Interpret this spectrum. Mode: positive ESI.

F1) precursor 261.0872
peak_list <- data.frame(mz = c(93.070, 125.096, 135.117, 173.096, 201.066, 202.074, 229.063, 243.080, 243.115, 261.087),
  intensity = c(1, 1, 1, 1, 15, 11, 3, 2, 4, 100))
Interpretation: Formula only (level 4): C13H12N2O4, [M+H]+. Elutes at 3.8 min.
Assigned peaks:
- 261.087 precursor
- 202.074 C11H10N2O2+•
- 201.066 C11H9N2O2+ (C2H4O2 lost)
- 173.096 C12H13O+ (CN2O3 lost)
- 93.070 C7H9+ (C6H4N2O4 lost)

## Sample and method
Source given for the study: environmental samples
Instrument: Q Exactive
Study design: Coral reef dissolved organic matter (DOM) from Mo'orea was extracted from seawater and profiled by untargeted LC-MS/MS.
Method: Q Exactive LC-MS/MS, PPL extract
Setting: coral reef, Mo'orea
Material: seawater DOM (PPL extract)
Dataset: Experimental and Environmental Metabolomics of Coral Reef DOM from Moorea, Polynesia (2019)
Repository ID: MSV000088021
